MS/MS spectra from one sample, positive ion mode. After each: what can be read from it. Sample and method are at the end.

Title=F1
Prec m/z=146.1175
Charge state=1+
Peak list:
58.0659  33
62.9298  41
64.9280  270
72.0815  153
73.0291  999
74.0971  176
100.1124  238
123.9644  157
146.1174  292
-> Composition C7H16NO2+; not identified further. Confidence 1.00. It comes off at 10.6 min. Energy setting: 60.
Fragment ions: 72.0815 C4H10N+ (C3H6O2 lost); 73.0291 C3H5O2+ (C4H11N lost); 74.0971 C4H12N+ (C3H4O2 lost); 100.1124 C6H14N+ (CH2O2 lost); 146.1174 precursor

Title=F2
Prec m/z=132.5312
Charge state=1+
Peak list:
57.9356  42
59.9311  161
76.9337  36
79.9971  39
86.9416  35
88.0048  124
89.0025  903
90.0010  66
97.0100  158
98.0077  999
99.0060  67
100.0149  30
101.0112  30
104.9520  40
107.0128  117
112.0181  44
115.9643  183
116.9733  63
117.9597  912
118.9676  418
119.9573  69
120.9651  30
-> Unassigned. It comes off at 10.6 min. Energy setting: 60.

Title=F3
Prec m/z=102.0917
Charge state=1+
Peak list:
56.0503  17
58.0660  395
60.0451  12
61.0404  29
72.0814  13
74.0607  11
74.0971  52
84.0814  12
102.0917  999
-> Composition C5H12NO+; not identified further. Confidence 1.00. It comes off at 10.6 min. Energy setting: 60.
Fragment ions: 56.0503 C3H6N+ (C2H6O lost); 58.0660 C3H8N+ (C2H4O lost); 74.0971 C4H12N+ (CO lost); 102.0917 precursor

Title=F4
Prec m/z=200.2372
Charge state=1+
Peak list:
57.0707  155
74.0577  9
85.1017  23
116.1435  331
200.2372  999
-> Composition C13H30N+; not identified further. Confidence 0.99. It comes off at 10.6 min. Energy setting: 60.
Fragment ions: 57.0707 C4H9+; 85.1017 C6H13+; 116.1435 C7H18N+ (C6H12 lost); 200.2372 precursor

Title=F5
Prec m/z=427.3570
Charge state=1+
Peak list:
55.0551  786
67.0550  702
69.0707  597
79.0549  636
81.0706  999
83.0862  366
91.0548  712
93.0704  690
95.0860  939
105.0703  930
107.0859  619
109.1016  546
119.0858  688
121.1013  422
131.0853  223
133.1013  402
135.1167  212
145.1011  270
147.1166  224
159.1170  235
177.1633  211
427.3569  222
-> Composition C29H47O2+; not identified further. Class: Prenol lipids. Confidence 0.99. It comes off at 10.6 min. Energy setting: 60.
Fragment ions: 55.0551 C4H7+; 67.0550 C5H7+; 69.0707 C5H9+; 79.0549 C6H7+; 81.0706 C6H9+; 83.0862 C6H11+; 91.0548 C7H7+; 93.0704 C7H9+; 95.0860 C7H11+; 105.0703 C8H9+; 107.0859 C8H11+; 109.1016 C8H13+; 119.0858 C9H11+; 121.1013 C9H13+; 131.0853 C10H11+; 133.1013 C10H13+; 135.1167 C10H15+; 145.1011 C11H13+; 147.1166 C11H15+; 159.1170 C12H15+; 427.3569 precursor

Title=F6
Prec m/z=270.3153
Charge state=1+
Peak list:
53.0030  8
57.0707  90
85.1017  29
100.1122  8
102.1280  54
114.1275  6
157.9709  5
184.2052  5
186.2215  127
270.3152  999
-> Composition C18H40N+; not identified further. Confidence 1.00. It comes off at 10.7 min. Energy setting: 60.
Fragment ions: 57.0707 C4H9+; 85.1017 C6H13+; 100.1122 C6H14N+; 102.1280 C6H16N+; 114.1275 C7H16N+; 186.2215 C12H28N+ (C6H12 lost); 270.3152 precursor

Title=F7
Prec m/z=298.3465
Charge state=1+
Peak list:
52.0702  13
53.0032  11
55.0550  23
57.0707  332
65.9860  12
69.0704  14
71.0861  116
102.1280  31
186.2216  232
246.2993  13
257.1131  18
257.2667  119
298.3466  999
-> Composition C20H44N+; not identified further. Class: Organonitrogen compounds. Confidence 1.00. It comes off at 10.7 min. Energy setting: 60.
Fragment ions: 55.0550 C4H7+; 57.0707 C4H9+; 69.0704 C5H9+; 71.0861 C5H11+; 102.1280 C6H16N+; 186.2216 C12H28N+; 298.3466 precursor

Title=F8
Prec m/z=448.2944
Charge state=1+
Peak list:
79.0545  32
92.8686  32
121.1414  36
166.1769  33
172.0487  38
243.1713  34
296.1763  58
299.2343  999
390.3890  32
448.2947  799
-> No confident match or formula. It comes off at 10.7 min. Energy setting: 60.

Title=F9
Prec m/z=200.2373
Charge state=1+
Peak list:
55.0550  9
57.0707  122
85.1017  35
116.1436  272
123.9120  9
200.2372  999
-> Composition C13H30N+; not identified further. Class: Organonitrogen compounds. Confidence 1.00. It comes off at 10.8 min. Energy setting: 60.
Fragment ions: 57.0707 C4H9+; 85.1017 C6H13+; 116.1436 C7H18N+ (C6H12 lost); 200.2372 precursor

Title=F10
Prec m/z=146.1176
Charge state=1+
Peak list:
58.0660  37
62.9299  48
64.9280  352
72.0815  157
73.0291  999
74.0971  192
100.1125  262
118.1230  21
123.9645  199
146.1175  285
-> Composition C7H16NO2+; not identified further. Confidence 1.00. It comes off at 10.8 min. Energy setting: 60.
Fragment ions: 72.0815 C4H10N+ (C3H6O2 lost); 73.0291 C3H5O2+ (C4H11N lost); 74.0971 C4H12N+ (C3H4O2 lost); 100.1125 C6H14N+ (CH2O2 lost); 146.1175 precursor

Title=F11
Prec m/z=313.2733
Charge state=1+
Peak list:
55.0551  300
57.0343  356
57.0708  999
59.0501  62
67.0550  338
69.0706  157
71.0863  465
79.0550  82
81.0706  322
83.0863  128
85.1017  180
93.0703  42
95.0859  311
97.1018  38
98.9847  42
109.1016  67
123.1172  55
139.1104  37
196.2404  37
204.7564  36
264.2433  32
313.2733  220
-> Lipid MG 16:0 (C19H38O4, [M+H-H2O]+); chains and positions are not fixed. Confidence 0.90. It comes off at 10.8 min. Energy setting: 60.
Fragment ions: 55.0551 C4H7+; 57.0343 C3H5O+; 57.0708 C4H9+; 59.0501 C3H7O+; 67.0550 C5H7+; 69.0706 C5H9+; 71.0863 C5H11+; 79.0550 C6H7+; 81.0706 C6H9+; 83.0863 C6H11+; 85.1017 C6H13+; 93.0703 C7H9+; 95.0859 C7H11+; 109.1016 C8H13+; 123.1172 C9H15+; 313.2733 precursor

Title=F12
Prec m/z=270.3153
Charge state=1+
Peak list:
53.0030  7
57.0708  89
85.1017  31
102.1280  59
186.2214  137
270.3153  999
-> Composition C18H40N+; not identified further. Class: Organonitrogen compounds. Confidence 1.00. It comes off at 10.9 min. Energy setting: 60.
Fragment ions: 57.0708 C4H9+; 85.1017 C6H13+; 102.1280 C6H16N+; 186.2214 C12H28N+ (C6H12 lost); 270.3153 precursor

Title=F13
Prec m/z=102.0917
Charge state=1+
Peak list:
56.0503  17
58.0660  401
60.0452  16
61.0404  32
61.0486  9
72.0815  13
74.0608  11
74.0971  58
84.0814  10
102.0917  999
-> Composition C5H12NO+; not identified further. Confidence 1.00. It comes off at 10.9 min. Energy setting: 60.
Fragment ions: 56.0503 C3H6N+ (C2H6O lost); 58.0660 C3H8N+ (C2H4O lost); 74.0971 C4H12N+ (CO lost); 102.0917 precursor

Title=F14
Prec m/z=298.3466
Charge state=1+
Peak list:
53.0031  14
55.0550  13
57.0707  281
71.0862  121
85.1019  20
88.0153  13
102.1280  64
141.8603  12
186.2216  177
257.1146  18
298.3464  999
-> Composition C20H44N+; not identified further. Class: Organonitrogen compounds. Confidence 1.00. It comes off at 10.9 min. Energy setting: 60.
Fragment ions: 55.0550 C4H7+; 57.0707 C4H9+; 71.0862 C5H11+; 85.1019 C6H13+; 102.1280 C6H16N+; 186.2216 C12H28N+; 298.3464 precursor

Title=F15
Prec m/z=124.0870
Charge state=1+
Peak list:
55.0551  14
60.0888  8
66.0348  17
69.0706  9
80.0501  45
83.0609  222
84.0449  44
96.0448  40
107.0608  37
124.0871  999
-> Composition C6H10N3+; not identified further. Class: Diazines. Confidence 1.00. It comes off at 10.9 min. Energy setting: 60.
Fragment ions: 55.0551 C4H7+ (C2H3N3 lost); 66.0348 C4H4N+ (C2H6N2 lost); 80.0501 C5H6N+ (CH4N2 lost); 83.0609 C4H7N2+ (C2H3N lost); 107.0608 C6H7N2+ (NH3 lost); 124.0871 precursor

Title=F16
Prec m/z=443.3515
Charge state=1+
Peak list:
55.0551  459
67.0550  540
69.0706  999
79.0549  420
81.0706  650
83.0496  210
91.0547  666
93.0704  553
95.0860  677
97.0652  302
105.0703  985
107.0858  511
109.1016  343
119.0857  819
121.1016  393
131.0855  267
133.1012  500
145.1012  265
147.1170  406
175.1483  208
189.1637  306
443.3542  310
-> Composition C29H47O3+; not identified further. Confidence 1.00. It comes off at 11.0 min. Energy setting: 60.
Fragment ions: 55.0551 C4H7+; 67.0550 C5H7+; 69.0706 C5H9+; 79.0549 C6H7+; 81.0706 C6H9+; 83.0496 C5H7O+; 91.0547 C7H7+; 93.0704 C7H9+; 95.0860 C7H11+; 97.0652 C6H9O+; 105.0703 C8H9+; 107.0858 C8H11+; 109.1016 C8H13+; 119.0857 C9H11+; 121.1016 C9H13+; 131.0855 C10H11+; 133.1012 C10H13+; 145.1012 C11H13+; 147.1170 C11H15+; 175.1483 C13H19+; 189.1637 C14H21+; 443.3542 precursor

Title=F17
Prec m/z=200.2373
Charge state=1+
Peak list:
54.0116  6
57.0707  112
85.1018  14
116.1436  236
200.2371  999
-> Composition C13H30N+; not identified further. Class: Organonitrogen compounds. Confidence 0.99. It comes off at 11.0 min. Energy setting: 60.
Fragment ions: 57.0707 C4H9+; 85.1018 C6H13+; 116.1436 C7H18N+ (C6H12 lost); 200.2371 precursor

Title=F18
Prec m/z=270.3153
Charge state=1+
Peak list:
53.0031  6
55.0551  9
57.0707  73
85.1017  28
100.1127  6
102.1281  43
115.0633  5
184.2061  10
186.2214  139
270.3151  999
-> Composition C18H40N+; not identified further. Confidence 1.00. It comes off at 11.0 min. Energy setting: 60.
Fragment ions: 55.0551 C4H7+; 57.0707 C4H9+; 85.1017 C6H13+; 100.1127 C6H14N+; 102.1281 C6H16N+; 184.2061 C12H26N+ (C6H14 lost); 186.2214 C12H28N+ (C6H12 lost); 270.3151 precursor

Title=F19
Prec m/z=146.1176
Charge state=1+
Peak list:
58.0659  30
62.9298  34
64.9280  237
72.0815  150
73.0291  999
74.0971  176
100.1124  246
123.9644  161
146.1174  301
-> Composition C7H16NO2+; not identified further. Confidence 1.00. It comes off at 11.0 min. Energy setting: 60.
Fragment ions: 72.0815 C4H10N+ (C3H6O2 lost); 73.0291 C3H5O2+ (C4H11N lost); 74.0971 C4H12N+ (C3H4O2 lost); 100.1124 C6H14N+ (CH2O2 lost); 146.1174 precursor

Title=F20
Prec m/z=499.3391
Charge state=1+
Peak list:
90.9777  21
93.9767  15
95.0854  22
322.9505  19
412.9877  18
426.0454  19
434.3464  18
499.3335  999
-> Not annotated. It comes off at 11.1 min. Energy setting: 60.

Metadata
Source: Rattus norvegicus
Instrument: Thermo Q Exactive Orbitrap
Preparation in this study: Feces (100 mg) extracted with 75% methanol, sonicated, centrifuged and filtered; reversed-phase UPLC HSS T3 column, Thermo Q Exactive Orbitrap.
Run details: material: feces; time: 2 weeks; health: CCl4-induced liver fibrosis; dose: 100 mg/kg body weight; chromatography: Reversed phase; ACQUITY UPLC HSS T3 (100 x 2.1mm, 1.8um)
Dataset: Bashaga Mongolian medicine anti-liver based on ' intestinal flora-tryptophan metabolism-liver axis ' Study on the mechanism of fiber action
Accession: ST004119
